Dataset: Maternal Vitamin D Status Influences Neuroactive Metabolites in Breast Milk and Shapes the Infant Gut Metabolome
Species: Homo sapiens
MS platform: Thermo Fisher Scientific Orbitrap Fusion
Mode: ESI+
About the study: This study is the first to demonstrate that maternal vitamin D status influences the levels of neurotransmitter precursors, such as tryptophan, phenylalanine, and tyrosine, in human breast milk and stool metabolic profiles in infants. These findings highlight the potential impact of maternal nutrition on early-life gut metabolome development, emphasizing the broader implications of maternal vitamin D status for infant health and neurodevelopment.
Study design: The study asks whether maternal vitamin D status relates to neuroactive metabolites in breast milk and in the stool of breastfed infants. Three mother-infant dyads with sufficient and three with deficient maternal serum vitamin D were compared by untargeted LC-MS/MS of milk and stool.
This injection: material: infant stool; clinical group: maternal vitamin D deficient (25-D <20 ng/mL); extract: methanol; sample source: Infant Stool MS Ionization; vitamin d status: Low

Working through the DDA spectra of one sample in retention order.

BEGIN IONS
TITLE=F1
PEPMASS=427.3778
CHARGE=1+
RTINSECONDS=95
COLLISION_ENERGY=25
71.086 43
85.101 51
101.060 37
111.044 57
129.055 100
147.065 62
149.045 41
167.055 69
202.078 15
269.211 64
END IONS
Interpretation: Likely formula C26H50O4 ([M+H]+, ion C26H51O4+). Class: Fatty Acyls. (p = 0.99).
Candidates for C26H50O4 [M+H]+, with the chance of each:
bis(8-methylnonyl) hexanedioate, CC(C)CCCCCCCOC(=O)CCCCC(=O)OCCCCCCCC(C)C, p=0.21
didecyl hexanedioate, CCCCCCCCCCOC(=O)CCCCC(=O)OCCCCCCCCCC, p=0.05
CC(C)CCCC(C)CCOC(=O)CCCCC(=O)OCCC(C)CCCC(C)C (in silico), p=0.04
bis(5-methyl-2-propan-2-ylhexyl) hexanedioate, CC(C)CCC(COC(=O)CCCCC(=O)OCC(CCC(C)C)C(C)C)C(C)C, p=0.04
bis(2-ethyloctyl) hexanedioate, CCCCCCC(CC)COC(=O)CCCCC(=O)OCC(CC)CCCCCC, p=0.04
other, p=0.62
Annotated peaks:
71.086 = C5H11+
85.101 = C6H13+
101.060 = C5H9O2+
111.044 = C6H7O2+
129.055 = C6H9O3+
147.065 = C6H11O4+
269.211 = C16H29O3+

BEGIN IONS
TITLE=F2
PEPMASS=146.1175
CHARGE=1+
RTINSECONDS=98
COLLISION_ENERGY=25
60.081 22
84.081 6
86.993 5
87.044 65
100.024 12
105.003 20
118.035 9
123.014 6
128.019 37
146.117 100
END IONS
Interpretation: Ion formula C7H16NO2+; adduct and structure open. (p = 1.00).
Candidates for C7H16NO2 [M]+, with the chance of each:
Acetylcholine, CC(=O)OCC[N+](C)(C)C, p=0.36
1-acetyloxyethyl(trimethyl)azanium, CC(=O)OC(C)[N+](C)(C)C, p=0.03
2-formyloxypropyl(trimethyl)azanium, CC(C[N+](C)(C)C)OC=O, p=0.03
Deoxycarnitine, C[N+](C)(C)CCCC(=O)O, p=0.03
other, p=0.55
Annotated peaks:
60.081 = C3H10N+ (C4H6O2 lost)
84.081 = C5H10N+ (C2H6O2 lost)
87.044 = C4H7O2+ (C3H9N lost)
146.117 = C7H16NO2+ (precursor)

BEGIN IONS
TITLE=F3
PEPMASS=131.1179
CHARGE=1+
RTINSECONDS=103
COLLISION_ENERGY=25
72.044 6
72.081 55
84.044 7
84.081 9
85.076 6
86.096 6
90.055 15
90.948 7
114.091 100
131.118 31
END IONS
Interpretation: [M+H]+, C6H14N2O, C(CCCN)NC(C)=O, N-acetylputrescine [level 2]. Compound class: Carboximidic acids and derivatives.
Annotated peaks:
72.044 = C3H6NO+ (C3H9N lost)
72.081 = C4H10N+ (piece *CCCCN)
84.081 = C5H10N+ (CH5NO lost)
86.096 = C5H12N+ (CH3NO lost)
114.091 = C6H12NO+ (NH3 lost)
131.118 = C6H15N2O+ (precursor)

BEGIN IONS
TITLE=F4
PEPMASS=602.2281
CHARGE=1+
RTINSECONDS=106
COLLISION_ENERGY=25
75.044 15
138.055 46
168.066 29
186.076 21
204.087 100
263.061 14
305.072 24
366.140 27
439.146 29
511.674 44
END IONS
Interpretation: Ion formula C23H40NO17+; adduct and structure open. Class: Organooxygen compounds. (p = 0.97).
Annotated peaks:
75.044 = C3H7O2+
138.055 = C7H8NO2+
168.066 = C8H10NO3+
186.076 = C8H12NO4+
204.087 = C8H14NO5+
263.061 = C6H15O11+
305.072 = C8H17O12+
366.140 = C14H24NO10+
439.146 = C20H25NO10+•

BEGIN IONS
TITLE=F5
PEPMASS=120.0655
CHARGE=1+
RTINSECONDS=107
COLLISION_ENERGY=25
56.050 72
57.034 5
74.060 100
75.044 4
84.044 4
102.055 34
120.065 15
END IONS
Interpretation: Likely formula C4H9NO3 ([M+H]+, ion C4H10NO3+). Class: Carboxylic acids and derivatives. (p = 1.00).
Candidates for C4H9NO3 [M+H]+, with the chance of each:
threonine, CC(O)C(N)C(=O)O, p=0.16
other, p=0.84
Annotated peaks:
56.050 = C3H6N+ (CH2O2 + H2O lost)
57.034 = C3H5O+ (CH5NO2 lost)
74.060 = C3H8NO+ (CH2O2 lost)
84.044 = C4H6NO+ (2 H2O lost)
102.055 = C4H8NO2+ (H2O lost)
120.065 = C4H10NO3+ (precursor)

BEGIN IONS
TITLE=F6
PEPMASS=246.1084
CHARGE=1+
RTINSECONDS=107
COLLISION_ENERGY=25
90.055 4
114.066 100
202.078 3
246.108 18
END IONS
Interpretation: Likely formula C9H15N3O5 ([M+H]+, ion C9H16N3O5+). (p = 0.87).
Annotated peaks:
114.066 = C4H8N3O+
246.108 = C9H16N3O5+ (precursor)

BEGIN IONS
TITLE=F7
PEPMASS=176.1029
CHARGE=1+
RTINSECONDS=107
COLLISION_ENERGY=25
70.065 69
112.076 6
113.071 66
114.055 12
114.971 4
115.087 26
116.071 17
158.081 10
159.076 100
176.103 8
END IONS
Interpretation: [M+H]+, C6H13N3O3, N=C(O)NCCCC(N)C(=O)O, Citrulline [level 2]. (Organic acids and derivatives > Carboxylic acids and derivatives).
Annotated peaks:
70.065 = C4H8N+
113.071 = C5H9N2O+ (CH5NO2 lost)
114.055 = C5H8NO2+ (CH6N2O lost)
115.087 = C5H11N2O+ (CH3NO2 lost)
116.071 = C5H10NO2+ (piece *CCCC(N)C(=O)O)
159.076 = C6H11N2O3+ (NH3 lost)
176.103 = C6H14N3O3+ (precursor)

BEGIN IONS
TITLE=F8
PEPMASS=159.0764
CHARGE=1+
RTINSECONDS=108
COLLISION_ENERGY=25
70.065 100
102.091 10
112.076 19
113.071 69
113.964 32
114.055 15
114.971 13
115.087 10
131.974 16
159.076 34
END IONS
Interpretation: Ion formula C6H11N2O3+; adduct and structure open. Class: Carboxylic acids and derivatives. (p = 0.99).
Annotated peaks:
70.065 = C4H8N+ (C2H3NO3 lost)
113.071 = C5H9N2O+ (CH2O2 lost)
114.055 = C5H8NO2+ (CH3NO lost)
115.087 = C5H11N2O+ (CO2 lost)
159.076 = C6H11N2O3+ (precursor)

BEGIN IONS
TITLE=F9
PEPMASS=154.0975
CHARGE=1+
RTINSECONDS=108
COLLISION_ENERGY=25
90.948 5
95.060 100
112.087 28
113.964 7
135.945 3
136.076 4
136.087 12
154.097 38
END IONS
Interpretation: N-Acetylhistamine, C7H11N3O, [M+H]+, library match (level 2). SMILES CC(O)=NCCc1cnc[nH]1 No standard was run, so an isomer is possible. Belongs to Organic acids and derivatives > Carboxylic acids and derivatives.
Annotated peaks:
95.060 = C5H7N2+ (piece *CCc1cnc[nH]1)
112.087 = C5H10N3+ (C2H2O lost)
136.087 = C7H10N3+ (H2O lost)
154.097 = C7H12N3O+ (precursor)

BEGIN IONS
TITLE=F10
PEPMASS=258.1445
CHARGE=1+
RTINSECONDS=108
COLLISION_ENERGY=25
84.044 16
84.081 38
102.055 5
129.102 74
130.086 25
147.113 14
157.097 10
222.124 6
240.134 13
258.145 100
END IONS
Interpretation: Ion formula C11H20N3O4+; adduct and structure open. Class: Carboxylic acids and derivatives. (p = 1.00).
Annotated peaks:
84.044 = C4H6NO+
84.081 = C5H10N+
102.055 = C4H8NO2+
129.102 = C6H13N2O+
130.086 = C6H12NO2+
147.113 = C6H15N2O2+
157.097 = C7H13N2O2+
222.124 = C11H16N3O2+ (2 H2O lost)
240.134 = C11H18N3O3+ (H2O lost)
258.145 = C11H20N3O4+ (precursor)

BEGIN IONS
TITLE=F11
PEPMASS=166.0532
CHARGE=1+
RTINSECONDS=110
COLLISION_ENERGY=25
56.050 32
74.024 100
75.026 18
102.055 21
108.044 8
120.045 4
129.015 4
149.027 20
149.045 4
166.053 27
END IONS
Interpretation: Neutral formula C5H11NO3S ([M+H]+); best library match Methionine sulfoxide, SMILES CS(=O)CCC(N)C(=O)O. Belongs to Organic acids and derivatives > Carboxylic acids and derivatives.
Annotated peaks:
56.050 = C3H6N+
74.024 = C2H4NO2+ (C3H8OS lost)
102.055 = C4H8NO2+ (piece *CCC(N)C(=O)O)
149.027 = C5H9O3S+ (NH3 lost)
166.053 = C5H12NO3S+ (precursor)

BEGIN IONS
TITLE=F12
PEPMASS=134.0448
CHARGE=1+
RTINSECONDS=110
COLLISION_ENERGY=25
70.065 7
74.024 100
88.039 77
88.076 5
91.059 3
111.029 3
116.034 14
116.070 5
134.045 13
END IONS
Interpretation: Aspartic acid, NC(CC(=O)O)C(=O)O; C4H7NO4, [M+H]+. No standard was run. Class: Carboxylic acids and derivatives. (p = 0.96).
Candidates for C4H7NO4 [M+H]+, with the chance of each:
Aspartic acid, NC(CC(=O)O)C(=O)O, p=0.96
other, p=0.04
Annotated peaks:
74.024 = C2H4NO2+ (C2H4O2 lost)
88.039 = C3H6NO2+ (CH2O2 lost)
116.034 = C4H6NO3+ (H2O lost)
134.045 = C4H8NO4+ (precursor)

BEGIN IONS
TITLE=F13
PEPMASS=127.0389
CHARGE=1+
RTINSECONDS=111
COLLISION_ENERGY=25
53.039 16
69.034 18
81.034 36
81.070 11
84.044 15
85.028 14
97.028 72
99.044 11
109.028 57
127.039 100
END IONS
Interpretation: Ion formula C6H7O3+; adduct and structure open. May be an in-source fragment. (p = 1.00).
Annotated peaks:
53.039 = C4H5+ (C2H2O3 lost)
69.034 = C4H5O+ (C2H2O2 lost)
81.034 = C5H5O+ (CH2O2 lost)
85.028 = C4H5O2+ (C2H2O lost)
97.028 = C5H5O2+ (CH2O lost)
99.044 = C5H7O2+ (CO lost)
109.028 = C6H5O2+ (H2O lost)
127.039 = C6H7O3+ (precursor)

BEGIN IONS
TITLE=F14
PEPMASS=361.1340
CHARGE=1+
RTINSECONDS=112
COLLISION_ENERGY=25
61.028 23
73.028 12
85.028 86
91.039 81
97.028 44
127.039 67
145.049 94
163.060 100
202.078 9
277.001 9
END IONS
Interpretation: Ion formula C12H25O12+; adduct and structure open. Class: Fatty Acyls. (p = 0.97).
Annotated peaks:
61.028 = C2H5O2+
73.028 = C3H5O2+
85.028 = C4H5O2+
91.039 = C3H7O3+
97.028 = C5H5O2+
127.039 = C6H7O3+
145.049 = C6H9O4+
163.060 = C6H11O5+

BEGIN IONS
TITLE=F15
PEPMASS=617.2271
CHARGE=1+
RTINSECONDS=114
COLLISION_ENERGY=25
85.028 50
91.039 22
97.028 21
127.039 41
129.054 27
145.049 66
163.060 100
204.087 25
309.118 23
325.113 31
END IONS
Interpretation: Ion formula C24H41O18+; adduct and structure open. Class: Organooxygen compounds. (p = 0.91).
Annotated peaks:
85.028 = C4H5O2+
91.039 = C3H7O3+
97.028 = C5H5O2+
127.039 = C6H7O3+
129.054 = C6H9O3+
145.049 = C6H9O4+
163.060 = C6H11O5+
309.118 = C12H21O9+
325.113 = C12H21O10+

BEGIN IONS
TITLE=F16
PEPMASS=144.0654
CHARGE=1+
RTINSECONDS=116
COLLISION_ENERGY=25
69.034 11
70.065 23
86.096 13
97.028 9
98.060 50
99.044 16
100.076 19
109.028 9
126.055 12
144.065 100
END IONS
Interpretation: Ion formula C6H10NO3+; adduct and structure open. May be an in-source fragment. (p = 1.00).
Annotated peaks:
69.034 = C4H5O+ (C2H5NO2 lost)
70.065 = C4H8N+ (C2H2O3 lost)
97.028 = C5H5O2+ (CH5NO lost)
98.060 = C5H8NO+ (CH2O2 lost)
99.044 = C5H7O2+ (CH3NO lost)
100.076 = C5H10NO+ (CO2 lost)
109.028 = C6H5O2+ (H2O + NH3 lost)
126.055 = C6H8NO2+ (H2O lost)
144.065 = C6H10NO3+ (precursor)

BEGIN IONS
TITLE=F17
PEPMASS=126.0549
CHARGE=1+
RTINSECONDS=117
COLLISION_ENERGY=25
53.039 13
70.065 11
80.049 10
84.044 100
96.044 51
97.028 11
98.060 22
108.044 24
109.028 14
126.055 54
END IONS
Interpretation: Ion formula C6H8NO2+; adduct and structure open. May be an in-source fragment. (p = 1.00).
Annotated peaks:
53.039 = C4H5+ (C2H3NO2 lost)
70.065 = C4H8N+ (C2O2 lost)
80.049 = C5H6N+ (CH2O2 lost)
84.044 = C4H6NO+ (C2H2O lost)
96.044 = C5H6NO+ (CH2O lost)
97.028 = C5H5O2+ (CH3N lost)
98.060 = C5H8NO+ (CO lost)
108.044 = C6H6NO+ (H2O lost)
109.028 = C6H5O2+ (NH3 lost)
126.055 = C6H8NO2+ (precursor)

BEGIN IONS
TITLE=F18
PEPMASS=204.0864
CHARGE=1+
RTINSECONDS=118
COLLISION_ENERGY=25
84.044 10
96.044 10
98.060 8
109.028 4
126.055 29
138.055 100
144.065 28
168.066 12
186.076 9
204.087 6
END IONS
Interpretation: Ion formula C8H14NO5+; adduct and structure open. Class: Organooxygen compounds. (p = 1.00).
Annotated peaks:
84.044 = C4H6NO+
96.044 = C5H6NO+
98.060 = C5H8NO+
109.028 = C6H5O2+ (C2H9NO3 lost)
126.055 = C6H8NO2+ (C2H6O3 lost)
138.055 = C7H8NO2+ (CH6O3 lost)
144.065 = C6H10NO3+ (C2H4O2 lost)
168.066 = C8H10NO3+ (2 H2O lost)
186.076 = C8H12NO4+ (H2O lost)
204.087 = C8H14NO5+ (precursor)

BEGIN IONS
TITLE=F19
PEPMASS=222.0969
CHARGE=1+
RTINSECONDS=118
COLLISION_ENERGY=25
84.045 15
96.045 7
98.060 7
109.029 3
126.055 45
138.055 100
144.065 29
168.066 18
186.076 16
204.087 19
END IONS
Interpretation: N-acetylglucosamine, C8H15NO6, [M+H]+, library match (level 2). SMILES CC(=O)NC1C(O)OC(CO)C(O)C1O The isomer N-Acetyl-D-Mannosamine (CC(=O)NC(C=O)C(O)C(O)C(O)CO) fits about as well. Belongs to Organic oxygen compounds / Organooxygen compounds.
Annotated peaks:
84.045 = C4H6NO+
96.045 = C5H6NO+
98.060 = C5H8NO+
109.029 = C6H5O2+
126.055 = C6H8NO2+ (C2H8O4 lost)
138.055 = C7H8NO2+ (CH8O4 lost)
144.065 = C6H10NO3+ (C2H6O3 lost)
168.066 = C8H10NO3+ (3 H2O lost)
186.076 = C8H12NO4+ (2 H2O lost)
204.087 = C8H14NO5+ (H2O lost)

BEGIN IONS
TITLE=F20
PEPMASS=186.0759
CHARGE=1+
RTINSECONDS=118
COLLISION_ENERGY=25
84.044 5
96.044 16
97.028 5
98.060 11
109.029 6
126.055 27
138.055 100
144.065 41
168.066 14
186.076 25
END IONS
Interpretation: Ion formula C8H12NO4+; adduct and structure open. Class: Organooxygen compounds. May be an in-source fragment. (p = 1.00).
Annotated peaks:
84.044 = C4H6NO+
96.044 = C5H6NO+ (C3H6O3 lost)
97.028 = C5H5O2+ (C3H7NO2 lost)
98.060 = C5H8NO+ (C3H4O3 lost)
109.029 = C6H5O2+ (C2H7NO2 lost)
126.055 = C6H8NO2+ (C2H4O2 lost)
138.055 = C7H8NO2+ (CH4O2 lost)
144.065 = C6H10NO3+ (C2H2O lost)
168.066 = C8H10NO3+ (H2O lost)
186.076 = C8H12NO4+ (precursor)

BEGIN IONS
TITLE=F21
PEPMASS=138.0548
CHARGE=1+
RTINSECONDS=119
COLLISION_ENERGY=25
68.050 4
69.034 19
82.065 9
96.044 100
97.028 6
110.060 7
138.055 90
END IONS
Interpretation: Ion formula C7H8NO2+; adduct and structure open. (p = 1.00).
Annotated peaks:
68.050 = C4H6N+ (C3H2O2 lost)
69.034 = C4H5O+ (C3H3NO lost)
82.065 = C5H8N+ (C2O2 lost)
96.044 = C5H6NO+ (C2H2O lost)
97.028 = C5H5O2+ (C2H3N lost)
110.060 = C6H8NO+ (CO lost)
138.055 = C7H8NO2+ (precursor)

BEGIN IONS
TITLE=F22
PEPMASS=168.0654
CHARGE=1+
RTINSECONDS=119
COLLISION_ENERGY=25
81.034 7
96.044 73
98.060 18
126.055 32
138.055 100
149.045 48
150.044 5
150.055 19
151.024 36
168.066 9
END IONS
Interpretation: Ion formula C8H10NO3+; adduct and structure open. May be an in-source fragment. (p = 1.00).
Annotated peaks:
81.034 = C5H5O+ (C3H5NO2 lost)
96.044 = C5H6NO+ (C3H4O2 lost)
98.060 = C5H8NO+ (C3H2O2 lost)
126.055 = C6H8NO2+ (C2H2O lost)
138.055 = C7H8NO2+ (CH2O lost)
150.055 = C8H8NO2+ (H2O lost)
168.066 = C8H10NO3+ (precursor)

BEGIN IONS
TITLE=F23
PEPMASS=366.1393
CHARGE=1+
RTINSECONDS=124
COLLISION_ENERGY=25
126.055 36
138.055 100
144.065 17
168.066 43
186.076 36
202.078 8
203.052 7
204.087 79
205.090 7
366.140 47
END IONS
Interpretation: Ion formula C14H24NO10+; adduct and structure open. Class: Organooxygen compounds. (p = 1.00).
Annotated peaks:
126.055 = C6H8NO2+
138.055 = C7H8NO2+
144.065 = C6H10NO3+
168.066 = C8H10NO3+
186.076 = C8H12NO4+
204.087 = C8H14NO5+
366.140 = C14H24NO10+ (precursor)

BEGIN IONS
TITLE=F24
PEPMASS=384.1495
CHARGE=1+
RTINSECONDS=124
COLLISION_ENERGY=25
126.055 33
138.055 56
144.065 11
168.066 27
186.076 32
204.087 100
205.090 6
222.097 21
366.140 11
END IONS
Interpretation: Gal.beta.1-4GlcNAc, CC(=O)NC1C(O)OC(CO)C(OC2OC(CO)C(O)C(O)C2O)C1O or a close isomer (C14H25NO11, [M+H]+). Class: Organooxygen compounds. (p = 1.00).
Candidates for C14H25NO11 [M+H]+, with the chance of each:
Gal.beta.1-4GlcNAc, CC(=O)NC1C(O)OC(CO)C(OC2OC(CO)C(O)C(O)C2O)C1O, p=0.28
Glycan Lacto-N-biose, CC(=O)NC1C(O)OC(CO)C(O)C1OC1OC(CO)C(O)C(O)C1O, p=0.14
beta-Galp-(1->6)-GlcNAcp, CC(=O)NC1C(O)OC(COC2OC(CO)C(O)C(O)C2O)C(O)C1O, p=0.07
beta-GalpNAc-(1->2)-Galp, CC(=O)NC1C(OC2C(O)OC(CO)C(O)C2O)OC(CO)C(O)C1O, p=0.03
other, p=0.48
Annotated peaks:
126.055 = C6H8NO2+
138.055 = C7H8NO2+
144.065 = C6H10NO3+
168.066 = C8H10NO3+
186.076 = C8H12NO4+
204.087 = C8H14NO5+
222.097 = C8H16NO6+
366.140 = C14H24NO10+ (H2O lost)

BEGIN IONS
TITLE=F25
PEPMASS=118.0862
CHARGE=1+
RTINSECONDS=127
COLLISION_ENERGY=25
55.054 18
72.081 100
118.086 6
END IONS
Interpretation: Ion formula C5H12NO2+; adduct and structure open. Class: Carboxylic acids and derivatives. (p = 1.00).
Annotated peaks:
55.054 = C4H7+ (CH5NO2 lost)
72.081 = C4H10N+ (CH2O2 lost)
118.086 = C5H12NO2+ (precursor)

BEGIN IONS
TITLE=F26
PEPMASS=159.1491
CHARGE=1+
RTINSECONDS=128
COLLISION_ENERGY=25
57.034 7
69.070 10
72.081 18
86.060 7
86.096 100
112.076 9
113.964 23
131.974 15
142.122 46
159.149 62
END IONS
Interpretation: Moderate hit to C3:0 Cadaverine, CCC(=O)NCCCCCN; C8H18N2O as [M+H]+. The formula is firmer than the structure.
Annotated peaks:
57.034 = C3H5O+
69.070 = C5H9+ (C3H10N2O lost)
72.081 = C4H10N+ (C4H9NO lost)
86.060 = C4H8NO+ (C4H11N lost)
86.096 = C5H12N+ (C3H7NO lost)
142.122 = C8H16NO+ (NH3 lost)
159.149 = C8H19N2O+ (precursor)

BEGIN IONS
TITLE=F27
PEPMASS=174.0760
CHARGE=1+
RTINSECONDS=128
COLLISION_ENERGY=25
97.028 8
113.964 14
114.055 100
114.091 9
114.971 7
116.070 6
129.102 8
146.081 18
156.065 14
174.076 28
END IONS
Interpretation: Ion formula C7H12NO4+; adduct and structure open. (p = 0.99).
Annotated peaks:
97.028 = C5H5O2+ (C2H7NO2 lost)
114.055 = C5H8NO2+ (C2H4O2 lost)
116.070 = C5H10NO2+ (C2H2O2 lost)
146.081 = C6H12NO3+ (CO lost)
156.065 = C7H10NO3+ (H2O lost)
174.076 = C7H12NO4+ (precursor)

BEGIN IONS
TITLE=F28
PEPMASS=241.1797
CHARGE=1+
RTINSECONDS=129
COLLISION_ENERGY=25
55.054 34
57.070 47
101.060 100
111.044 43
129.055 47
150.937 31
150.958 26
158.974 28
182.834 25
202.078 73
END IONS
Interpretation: Ion formula C14H25O3+; adduct and structure open. This ion alone may not settle the call. (p = 0.98).
Annotated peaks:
55.054 = C4H7+
57.070 = C4H9+
101.060 = C5H9O2+
111.044 = C6H7O2+
129.055 = C6H9O3+

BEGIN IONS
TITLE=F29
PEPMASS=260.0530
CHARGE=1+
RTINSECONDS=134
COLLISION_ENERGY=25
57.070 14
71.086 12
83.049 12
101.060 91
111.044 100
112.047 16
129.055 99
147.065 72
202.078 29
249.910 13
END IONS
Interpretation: Ion formula C8H15KNO6+; adduct and structure open. This ion alone may not settle the call. (p = 0.97).
Annotated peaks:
57.070 = C4H9+
71.086 = C5H11+
83.049 = C5H7O+
101.060 = C5H9O2+
111.044 = C6H7O2+
129.055 = C6H9O3+
147.065 = C6H11O4+

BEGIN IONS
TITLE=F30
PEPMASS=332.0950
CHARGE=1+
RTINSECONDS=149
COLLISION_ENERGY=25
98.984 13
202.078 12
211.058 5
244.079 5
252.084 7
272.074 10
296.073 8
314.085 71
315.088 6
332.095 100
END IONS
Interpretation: Level 3: C11H19NO9 | [M+Na]+ | N-acetylneuraminate or isomer | CC(O)=NC1C(O)CC(O)(C(=O)O)OC1C(O)C(O)CO. Class: Organic oxygen compounds > Organooxygen compounds.
Annotated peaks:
211.058 = C8H12NaO5+
244.079 = C8H15NNaO6+ (C3H4O3 lost)
252.084 = C10H15NNaO5+ (CH4O4 lost)
272.074 = C9H15NNaO7+ (C2H4O2 lost)
314.085 = C11H17NNaO8+ (H2O lost)
332.095 = C11H19NNaO9+ (precursor)
